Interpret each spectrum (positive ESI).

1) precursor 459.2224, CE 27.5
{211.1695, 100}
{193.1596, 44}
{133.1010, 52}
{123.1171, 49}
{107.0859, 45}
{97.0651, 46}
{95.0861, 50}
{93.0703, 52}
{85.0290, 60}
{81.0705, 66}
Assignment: Ion C22H35O10+, likely [M+H]+ of C22H34O10; structure open. Estimated probability 0.95.
Peak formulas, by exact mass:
m/z 211.1695 C13H23O2+
m/z 193.1596 C13H21O+
m/z 133.1010 C10H13+
m/z 123.1171 C9H15+
m/z 107.0859 C8H11+
m/z 97.0651 C6H9O+
m/z 95.0861 C7H11+
m/z 93.0703 C7H9+
m/z 85.0290 C4H5O2+
m/z 81.0705 C6H9+

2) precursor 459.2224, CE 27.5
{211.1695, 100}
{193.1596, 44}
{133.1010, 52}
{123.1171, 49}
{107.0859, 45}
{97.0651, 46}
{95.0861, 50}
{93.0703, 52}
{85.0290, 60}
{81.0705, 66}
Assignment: Ion C22H35O10+, likely [M+H]+ of C22H34O10; structure open. Estimated probability 0.95.
Peak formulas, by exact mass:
m/z 211.1695 C13H23O2+
m/z 193.1596 C13H21O+
m/z 133.1010 C10H13+
m/z 123.1171 C9H15+
m/z 107.0859 C8H11+
m/z 97.0651 C6H9O+
m/z 95.0861 C7H11+
m/z 93.0703 C7H9+
m/z 85.0290 C4H5O2+
m/z 81.0705 C6H9+

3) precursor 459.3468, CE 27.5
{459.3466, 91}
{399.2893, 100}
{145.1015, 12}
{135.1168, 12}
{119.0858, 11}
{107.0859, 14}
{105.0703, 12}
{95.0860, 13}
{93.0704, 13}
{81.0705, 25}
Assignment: The ion is C29H47O4+. Class: Steroids and steroid derivatives. Estimated probability 0.99.
Peak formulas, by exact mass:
m/z 459.3466 precursor
m/z 399.2893 C26H39O3+ (C3H8O lost)
m/z 145.1015 C11H13+
m/z 135.1168 C10H15+
m/z 119.0858 C9H11+
m/z 107.0859 C8H11+
m/z 105.0703 C8H9+
m/z 95.0860 C7H11+
m/z 93.0704 C7H9+
m/z 81.0705 C6H9+

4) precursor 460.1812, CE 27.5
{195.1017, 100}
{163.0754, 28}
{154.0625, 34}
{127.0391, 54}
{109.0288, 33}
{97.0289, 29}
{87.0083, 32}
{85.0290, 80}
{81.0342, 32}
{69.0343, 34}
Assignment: Ion C20H30NO11+, likely [M+NH4]+ of C20H26O11; structure open. Estimated probability 1.00.
Peak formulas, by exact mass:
m/z 195.1017 C11H15O3+
m/z 163.0754 C10H11O2+
m/z 154.0625 C8H10O3+•
m/z 127.0391 C6H7O3+
m/z 109.0288 C6H5O2+
m/z 97.0289 C5H5O2+
m/z 87.0083 C3H3O3+
m/z 85.0290 C4H5O2+
m/z 81.0342 C5H5O+
m/z 69.0343 C4H5O+
Chance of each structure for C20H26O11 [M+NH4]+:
C=CCc1cc(OC)c(OC2OC(COC(=O)CC(=O)O)C(O)C(O)C2O)c(OC)c1 (in silico) (0.11)
none of these (0.89)

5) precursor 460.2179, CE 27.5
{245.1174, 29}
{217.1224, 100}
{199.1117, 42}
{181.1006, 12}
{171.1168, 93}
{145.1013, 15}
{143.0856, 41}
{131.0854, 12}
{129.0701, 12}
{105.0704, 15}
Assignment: Ion C21H34NO10+, likely [M+NH4]+ of C21H30O10; structure open. Class: Prenol lipids. Estimated probability 0.96.
Peak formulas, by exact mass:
m/z 245.1174 C15H17O3+
m/z 217.1224 C14H17O2+
m/z 199.1117 C14H15O+
m/z 171.1168 C13H15+
m/z 145.1013 C11H13+
m/z 143.0856 C11H11+
m/z 131.0854 C10H11+
m/z 129.0701 C10H9+
m/z 105.0704 C8H9+

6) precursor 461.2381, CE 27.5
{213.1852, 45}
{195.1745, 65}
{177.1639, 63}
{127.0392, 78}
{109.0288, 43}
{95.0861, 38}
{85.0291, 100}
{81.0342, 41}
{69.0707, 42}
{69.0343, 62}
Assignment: The ion is C22H37O10+. Estimated probability 0.99.
Peak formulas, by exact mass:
m/z 213.1852 C13H25O2+
m/z 195.1745 C13H23O+
m/z 177.1639 C13H21+
m/z 127.0392 C6H7O3+
m/z 109.0288 C6H5O2+
m/z 95.0861 C7H11+
m/z 85.0291 C4H5O2+
m/z 81.0342 C5H5O+
m/z 69.0707 C5H9+
m/z 69.0343 C4H5O+

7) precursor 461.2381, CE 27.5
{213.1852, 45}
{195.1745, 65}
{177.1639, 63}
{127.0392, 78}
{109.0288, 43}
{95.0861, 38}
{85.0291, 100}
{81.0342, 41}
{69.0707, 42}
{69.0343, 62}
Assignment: The ion is C22H37O10+. Estimated probability 0.99.
Peak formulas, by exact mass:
m/z 213.1852 C13H25O2+
m/z 195.1745 C13H23O+
m/z 177.1639 C13H21+
m/z 127.0392 C6H7O3+
m/z 109.0288 C6H5O2+
m/z 95.0861 C7H11+
m/z 85.0291 C4H5O2+
m/z 81.0342 C5H5O+
m/z 69.0707 C5H9+
m/z 69.0343 C4H5O+

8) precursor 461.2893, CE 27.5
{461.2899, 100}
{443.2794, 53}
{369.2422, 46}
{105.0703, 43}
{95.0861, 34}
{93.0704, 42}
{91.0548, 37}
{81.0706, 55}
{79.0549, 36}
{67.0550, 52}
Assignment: The ion is C27H41O6+. Estimated probability 0.99.
Peak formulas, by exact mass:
m/z 461.2899 precursor
m/z 443.2794 C27H39O5+ (H2O lost)
m/z 369.2422 C24H33O3+ (C3H8O3 lost)
m/z 105.0703 C8H9+
m/z 95.0861 C7H11+
m/z 93.0704 C7H9+
m/z 91.0548 C7H7+
m/z 81.0706 C6H9+
m/z 79.0549 C6H7+
m/z 67.0550 C5H7+

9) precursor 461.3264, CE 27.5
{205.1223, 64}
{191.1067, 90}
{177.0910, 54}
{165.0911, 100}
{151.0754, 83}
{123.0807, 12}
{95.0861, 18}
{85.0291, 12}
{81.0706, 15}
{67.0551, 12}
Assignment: The ion is C28H45O5+. Estimated probability 0.99.
Peak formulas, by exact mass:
m/z 205.1223 C13H17O2+
m/z 191.1067 C12H15O2+
m/z 177.0910 C11H13O2+
m/z 165.0911 C10H13O2+
m/z 151.0754 C9H11O2+
m/z 123.0807 C8H11O+
m/z 95.0861 C7H11+
m/z 85.0291 C4H5O2+
m/z 81.0706 C6H9+
m/z 67.0551 C5H7+

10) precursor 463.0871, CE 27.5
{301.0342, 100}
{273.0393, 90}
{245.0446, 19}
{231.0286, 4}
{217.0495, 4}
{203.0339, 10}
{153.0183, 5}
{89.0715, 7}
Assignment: The ion is C21H19O12+. Estimated probability 0.98.
Peak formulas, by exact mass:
m/z 301.0342 C15H9O7+ (C6H10O5 lost)
m/z 273.0393 C14H9O6+ (C7H10O6 lost)
m/z 245.0446 C13H9O5+
m/z 203.0339 C11H7O4+
m/z 153.0183 C7H5O4+

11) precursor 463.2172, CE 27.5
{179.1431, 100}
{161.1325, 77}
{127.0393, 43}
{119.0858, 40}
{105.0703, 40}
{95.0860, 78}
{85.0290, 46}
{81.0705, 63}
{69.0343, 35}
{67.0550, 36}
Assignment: Ion C21H35O11+, likely [M+H]+ of C21H34O11; structure open. Estimated probability 0.93.
Peak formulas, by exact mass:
m/z 179.1431 C12H19O+
m/z 161.1325 C12H17+
m/z 127.0393 C6H7O3+
m/z 119.0858 C9H11+
m/z 105.0703 C8H9+
m/z 95.0860 C7H11+
m/z 85.0290 C4H5O2+
m/z 81.0705 C6H9+
m/z 69.0343 C4H5O+
m/z 67.0550 C5H7+

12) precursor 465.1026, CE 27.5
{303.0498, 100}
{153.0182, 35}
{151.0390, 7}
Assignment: The ion is C21H21O12+. Class: Flavonoids. Estimated probability 1.00.
Peak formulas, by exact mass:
m/z 303.0498 C15H11O7+ (C6H10O5 lost)
m/z 153.0182 C7H5O4+
m/z 151.0390 C8H7O3+

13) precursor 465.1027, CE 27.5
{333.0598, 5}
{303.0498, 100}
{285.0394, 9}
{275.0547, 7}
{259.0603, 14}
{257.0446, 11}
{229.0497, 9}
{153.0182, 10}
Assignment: The ion is C21H21O12+. Class: Flavonoids. Estimated probability 1.00.
Peak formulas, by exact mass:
m/z 303.0498 C15H11O7+ (C6H10O5 lost)
m/z 285.0394 C15H9O6+ (C6H12O6 lost)
m/z 275.0547 C14H11O6+ (C7H10O6 lost)
m/z 259.0603 C14H11O5+
m/z 257.0446 C14H9O5+
m/z 229.0497 C13H9O4+
m/z 153.0182 C7H5O4+

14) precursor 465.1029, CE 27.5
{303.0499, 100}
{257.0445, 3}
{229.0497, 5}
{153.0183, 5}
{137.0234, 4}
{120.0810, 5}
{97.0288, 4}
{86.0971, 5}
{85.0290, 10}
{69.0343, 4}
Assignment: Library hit: Hyperoside; C21H20O12; [M+H]+; O=c1c(OC2OC(CO)C(O)C(O)C2O)c(-c2ccc(O)c(O)c2)oc2cc(O)cc(O)c12. Could also be Isoquercitroside (O=c1c(OC2OC(C(O)CO)C(O)C2O)c(-c2ccc(O)c(O)c2)oc2cc(O)cc(O)c12). Compound class: Flavonoids.
Peak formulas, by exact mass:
m/z 303.0499 C15H11O7+ (C6H10O5 lost)
m/z 257.0445 C14H9O5+
m/z 229.0497 C13H9O4+
m/z 153.0183 C7H5O4+
m/z 137.0234 C7H5O3+
m/z 97.0288 C5H5O2+
m/z 85.0290 C4H5O2+
m/z 69.0343 C4H5O+

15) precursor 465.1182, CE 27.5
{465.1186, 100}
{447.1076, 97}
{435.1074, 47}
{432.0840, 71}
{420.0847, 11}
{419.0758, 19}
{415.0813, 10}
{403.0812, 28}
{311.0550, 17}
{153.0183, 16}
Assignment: The ion is C25H21O9+. Class: 2-arylbenzofuran flavonoids. Estimated probability 1.00.
Peak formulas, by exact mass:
m/z 465.1186 precursor
m/z 447.1076 C25H19O8+ (H2O lost)
m/z 435.1074 C24H19O8+ (CH2O lost)
m/z 432.0840 C24H16O8+•
m/z 420.0847 C23H16O8+•
m/z 415.0813 C24H15O7+ (CH6O2 lost)
m/z 403.0812 C23H15O7+ (C2H6O2 lost)
m/z 311.0550 C17H11O6+ (C8H10O3 lost)
m/z 153.0183 C7H5O4+

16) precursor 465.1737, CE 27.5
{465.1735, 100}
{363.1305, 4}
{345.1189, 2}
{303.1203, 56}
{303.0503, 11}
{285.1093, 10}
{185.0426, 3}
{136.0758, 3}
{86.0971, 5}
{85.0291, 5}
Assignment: Ion C21H30NaO10+, likely [M+Na]+ of C21H30O10; structure open. Estimated probability 0.92.
Peak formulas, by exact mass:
m/z 465.1735 precursor
m/z 345.1189 C15H21O9+ (C6H9NaO lost)
m/z 303.1203 C15H20NaO5+ (C6H10O5 lost)
m/z 185.0426 C6H10NaO5+
m/z 85.0291 C4H5O2+

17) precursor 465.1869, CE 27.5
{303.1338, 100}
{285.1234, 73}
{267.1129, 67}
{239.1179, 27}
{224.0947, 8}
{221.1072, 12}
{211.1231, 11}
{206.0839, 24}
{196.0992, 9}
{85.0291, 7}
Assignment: Ion C22H29N2O9+, likely [M+H]+ of C22H28N2O9; structure open. Estimated probability 0.92.
Peak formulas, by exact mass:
m/z 303.1338 C16H19N2O4+ (C6H10O5 lost)
m/z 285.1234 C16H17N2O3+ (C6H12O6 lost)
m/z 267.1129 C16H15N2O2+ (C6H14O7 lost)
m/z 239.1179 C15H15N2O+
m/z 221.1072 C15H13N2+
m/z 211.1231 C14H15N2+
m/z 206.0839 C14H10N2+•
m/z 85.0291 C4H5O2+

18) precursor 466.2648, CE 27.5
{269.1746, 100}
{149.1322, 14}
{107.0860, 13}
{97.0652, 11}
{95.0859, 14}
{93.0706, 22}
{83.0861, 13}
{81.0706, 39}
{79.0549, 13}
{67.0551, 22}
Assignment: Ion C21H40NO10+, likely [M+NH4]+ of C21H36O10; structure open. Estimated probability 0.94.
Peak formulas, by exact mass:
m/z 269.1746 C15H25O4+ (C6H15NO6 lost)
m/z 149.1322 C11H17+
m/z 107.0860 C8H11+
m/z 97.0652 C6H9O+
m/z 95.0859 C7H11+
m/z 93.0706 C7H9+
m/z 83.0861 C6H11+
m/z 81.0706 C6H9+
m/z 79.0549 C6H7+
m/z 67.0551 C5H7+

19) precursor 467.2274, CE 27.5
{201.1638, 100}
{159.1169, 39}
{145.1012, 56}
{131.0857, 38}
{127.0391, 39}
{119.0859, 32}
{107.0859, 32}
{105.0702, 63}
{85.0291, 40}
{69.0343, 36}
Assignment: The ion is C24H35O9+. Estimated probability 0.96.
Peak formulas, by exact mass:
m/z 201.1638 C15H21+
m/z 159.1169 C12H15+
m/z 145.1012 C11H13+
m/z 131.0857 C10H11+
m/z 127.0391 C6H7O3+
m/z 119.0859 C9H11+
m/z 107.0859 C8H11+
m/z 105.0702 C8H9+
m/z 85.0291 C4H5O2+
m/z 69.0343 C4H5O+

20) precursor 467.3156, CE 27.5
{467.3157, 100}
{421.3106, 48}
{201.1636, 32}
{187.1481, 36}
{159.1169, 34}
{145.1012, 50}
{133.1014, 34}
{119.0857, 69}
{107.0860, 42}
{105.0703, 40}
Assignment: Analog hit: Asiatic Acid | CC1CCC2(C(=O)O)CCC3(C)C(=CCC4C5(C)CC(O)C(O)C(C)(CO)C5CCC43C)C2C1C | [M+H-H2O]+ | delta -4.0313 | -H4. That gives C30H43O4+. Treat the relationship as a lead only.
Peak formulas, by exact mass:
m/z 467.3157 precursor
m/z 421.3106 C29H41O2+ (CH2O2 lost)
m/z 201.1636 C15H21+
m/z 187.1481 C14H19+
m/z 159.1169 C12H15+
m/z 145.1012 C11H13+
m/z 133.1014 C10H13+
m/z 119.0857 C9H11+
m/z 107.0860 C8H11+
m/z 105.0703 C8H9+

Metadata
Organism listed for the study: Taraxacum mongolicum
Acquired on: Q Exactive
Dataset: Reference metabolome of Taraxacum mongolicum, several tissues, redundant spectra removed
